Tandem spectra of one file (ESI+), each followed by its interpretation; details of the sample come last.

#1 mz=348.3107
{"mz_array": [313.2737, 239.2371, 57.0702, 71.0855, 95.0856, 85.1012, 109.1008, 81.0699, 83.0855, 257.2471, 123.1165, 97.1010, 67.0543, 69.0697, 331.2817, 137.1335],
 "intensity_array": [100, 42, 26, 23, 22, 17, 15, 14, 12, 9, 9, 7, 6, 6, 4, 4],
 "ann": ["C19H37O3+ (H2O + NH3 lost)", "C16H31O+ (C3H11NO3 lost)", "", "C5H11+", "C7H11+", "C6H13+", "C8H13+", "C6H9+", "C6H11+", "C16H33O2+ (C3H9NO2 lost)", "C9H15+", "C7H13+", "", "", "", "C10H17+"]}
Call: [M+NH4]+ of C19H38O4. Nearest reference: MG 16:0; the fit is partial. Retention time: 971 s. Collision energy 32.

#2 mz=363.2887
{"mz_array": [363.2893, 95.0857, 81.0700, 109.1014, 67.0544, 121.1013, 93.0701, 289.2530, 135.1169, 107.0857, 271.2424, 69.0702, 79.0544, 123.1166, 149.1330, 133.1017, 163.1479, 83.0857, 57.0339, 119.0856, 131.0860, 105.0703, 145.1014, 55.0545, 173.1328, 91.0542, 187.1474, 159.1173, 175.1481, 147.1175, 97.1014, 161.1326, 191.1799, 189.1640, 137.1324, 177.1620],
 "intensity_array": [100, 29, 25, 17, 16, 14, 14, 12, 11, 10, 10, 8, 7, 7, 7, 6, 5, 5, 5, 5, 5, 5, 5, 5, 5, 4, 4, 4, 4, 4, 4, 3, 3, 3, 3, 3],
 "ann": ["C23H39O3+ (precursor)", "C7H11+", "C6H9+", "C8H13+", "C5H7+", "C9H13+", "C7H9+", "C20H33O+ (C3H6O2 lost)", "C10H15+", "C8H11+", "C20H31+ (C3H8O3 lost)", "C5H9+", "C6H7+", "C9H15+", "C11H17+", "C10H13+", "C12H19+", "C6H11+", "C3H5O+", "C9H11+", "C10H11+", "C8H9+", "C11H13+", "C4H7+", "C13H17+ (C10H22O3 lost)", "C7H7+", "C14H19+ (C9H20O3 lost)", "C12H15+", "C13H19+ (C10H20O3 lost)", "C11H15+", "C7H13+", "C12H17+", "C14H23+ (C9H16O3 lost)", "C14H21+ (C9H18O3 lost)", "C10H17+", ""]}
Call: The ion is C23H39O3+. (p = 1.00). Retention time: 972 s. Collision energy 32.

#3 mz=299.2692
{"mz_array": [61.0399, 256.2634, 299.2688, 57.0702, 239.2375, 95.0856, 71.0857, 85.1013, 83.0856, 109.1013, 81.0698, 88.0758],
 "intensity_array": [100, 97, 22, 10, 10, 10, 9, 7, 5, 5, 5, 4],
 "ann": ["", "C16H34NO+ (HNCO lost)", "C17H35N2O2+ (precursor)", "C4H9+", "C16H31O+ (CH4N2O lost)", "C7H11+", "C5H11+", "C6H13+", "C6H11+", "C8H13+ (C9H22N2O2 lost)", "C6H9+", "C4H10NO+"]}
Call: Ion C17H35N2O2+, likely [M+H]+ of C17H34N2O2; structure open. (p = 0.91). Retention time: 973 s. Collision energy 32.
Structure candidates for C17H34N2O2 [M+H]+, most likely first: N-carbamoylhexadecanamide, CCCCCCCCCCCCCCCC(=O)NC(N)=O 27%; none of these 73%

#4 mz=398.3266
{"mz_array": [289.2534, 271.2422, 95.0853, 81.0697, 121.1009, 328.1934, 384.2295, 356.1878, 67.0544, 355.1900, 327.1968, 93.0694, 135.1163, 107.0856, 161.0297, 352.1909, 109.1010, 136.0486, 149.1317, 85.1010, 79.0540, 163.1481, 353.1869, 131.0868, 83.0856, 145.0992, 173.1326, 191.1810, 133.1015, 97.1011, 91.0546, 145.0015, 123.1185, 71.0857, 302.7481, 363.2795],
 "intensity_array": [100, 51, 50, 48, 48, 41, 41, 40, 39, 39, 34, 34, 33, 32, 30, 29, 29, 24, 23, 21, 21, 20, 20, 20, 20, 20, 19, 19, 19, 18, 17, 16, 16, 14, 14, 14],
 "ann": ["C20H33O+ (C3H11NO3 lost)", "C20H31+ (C3H13NO4 lost)", "C7H11+", "C6H9+", "C9H13+", "", "", "", "C5H7+", "", "", "C7H9+", "C10H15+", "C8H11+", "", "", "C8H13+", "", "C11H17+", "C6H13+", "C6H7+", "C12H19+", "", "", "C6H11+", "", "C13H17+", "", "C10H13+", "C7H13+", "C7H7+", "", "", "C5H11+", "", ""]}
Call: The ion is C23H44NO4+. (p = 0.98). Retention time: 973 s. Collision energy 32.

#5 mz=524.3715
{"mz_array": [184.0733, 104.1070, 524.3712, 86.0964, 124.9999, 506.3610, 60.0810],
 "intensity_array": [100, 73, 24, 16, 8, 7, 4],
 "ann": ["C5H15NO4P+", "C5H14NO+", "C26H55NO7P+ (precursor)", "C5H12N+", "C2H6O4P+", "C26H53NO6P+ (H2O lost)", "C3H10N+"]}
Call: Level 3: LPC 18:0 | C26H54NO7P | [M+H]+. Retention time: 974 s. Collision energy 32.

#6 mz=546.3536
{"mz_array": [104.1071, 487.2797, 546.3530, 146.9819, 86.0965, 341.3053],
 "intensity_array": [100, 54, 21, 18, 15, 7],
 "ann": ["C5H14NO+", "C23H45NaO7P+ (C3H9N lost)", "C26H54NNaO7P+ (precursor)", "C2H5NaO4P+", "C5H12N+", "C21H41O3+"]}
Call: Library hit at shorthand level: LPC 18:0 | C26H54NO7P | [M+Na]+. Retention time: 974 s. Collision energy 32.

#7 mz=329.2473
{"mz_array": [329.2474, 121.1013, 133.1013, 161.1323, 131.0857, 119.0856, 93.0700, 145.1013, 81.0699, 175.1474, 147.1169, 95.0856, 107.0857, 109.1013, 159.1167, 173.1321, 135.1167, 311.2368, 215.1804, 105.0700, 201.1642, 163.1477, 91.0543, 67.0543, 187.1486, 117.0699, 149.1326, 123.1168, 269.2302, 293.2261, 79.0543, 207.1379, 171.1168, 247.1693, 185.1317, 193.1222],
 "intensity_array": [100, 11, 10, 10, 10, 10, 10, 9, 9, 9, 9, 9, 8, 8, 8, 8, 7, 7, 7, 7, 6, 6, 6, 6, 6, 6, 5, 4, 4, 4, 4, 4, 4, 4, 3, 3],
 "ann": ["C22H33O2+ (precursor)", "C9H13+", "C10H13+ (C12H20O2 lost)", "C12H17+ (C10H16O2 lost)", "C10H11+ (C12H22O2 lost)", "C9H11+", "C7H9+", "C11H13+ (C11H20O2 lost)", "C6H9+", "C13H19+ (C9H14O2 lost)", "C11H15+ (C11H18O2 lost)", "C7H11+", "C8H11+", "C8H13+", "C12H15+ (C10H18O2 lost)", "C13H17+ (C9H16O2 lost)", "C10H15+ (C12H18O2 lost)", "C22H31O+ (H2O lost)", "C16H23+ (C6H10O2 lost)", "C8H9+", "C15H21+ (C7H12O2 lost)", "C12H19+ (C10H14O2 lost)", "C7H7+", "C5H7+", "C14H19+ (C8H14O2 lost)", "C9H9+", "C11H17+ (C11H16O2 lost)", "C9H15+", "", "C22H29+ (2 H2O lost)", "C6H7+", "C13H19O2+ (C9H14 lost)", "C13H15+ (C9H18O2 lost)", "C16H23O2+ (C6H10 lost)", "C14H17+ (C8H16O2 lost)", "C12H17O2+ (C10H16 lost)"]}
Call: The ion is C22H33O2+. (p = 1.00). Retention time: 977 s. Collision energy 32.

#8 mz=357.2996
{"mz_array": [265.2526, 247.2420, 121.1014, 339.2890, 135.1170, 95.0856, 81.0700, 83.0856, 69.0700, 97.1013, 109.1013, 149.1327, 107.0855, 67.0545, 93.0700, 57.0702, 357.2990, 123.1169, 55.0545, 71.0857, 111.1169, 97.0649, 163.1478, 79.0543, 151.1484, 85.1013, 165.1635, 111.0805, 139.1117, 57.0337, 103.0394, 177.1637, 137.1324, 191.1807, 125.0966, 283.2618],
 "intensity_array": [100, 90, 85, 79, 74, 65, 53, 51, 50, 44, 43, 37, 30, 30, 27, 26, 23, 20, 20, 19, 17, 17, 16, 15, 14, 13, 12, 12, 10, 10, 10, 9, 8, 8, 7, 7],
 "ann": ["C18H33O+ (C3H8O3 lost)", "C18H31+ (C3H10O4 lost)", "C9H13+", "C21H39O3+ (H2O lost)", "C10H15+", "C7H11+", "C6H9+", "C6H11+", "C5H9+", "C7H13+", "C8H13+", "C11H17+", "C8H11+", "C5H7+", "C7H9+", "C4H9+", "C21H41O4+ (precursor)", "C9H15+", "C4H7+", "C5H11+", "C8H15+", "C6H9O+", "C12H19+ (C9H22O4 lost)", "C6H7+", "C11H19+", "C6H13+", "C12H21+ (C9H20O4 lost)", "C7H11O+", "C9H15O+", "C3H5O+", "", "C13H21+ (C8H20O4 lost)", "C10H17+", "", "C8H13O+", ""]}
Call: C21H40O4, seen as [M+H]+: MG 18:1. Retention time: 979 s. Collision energy 32.

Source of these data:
Sample origin: Homo sapiens
MS platform: Thermo Q Exactive HF-X Orbitrap
Study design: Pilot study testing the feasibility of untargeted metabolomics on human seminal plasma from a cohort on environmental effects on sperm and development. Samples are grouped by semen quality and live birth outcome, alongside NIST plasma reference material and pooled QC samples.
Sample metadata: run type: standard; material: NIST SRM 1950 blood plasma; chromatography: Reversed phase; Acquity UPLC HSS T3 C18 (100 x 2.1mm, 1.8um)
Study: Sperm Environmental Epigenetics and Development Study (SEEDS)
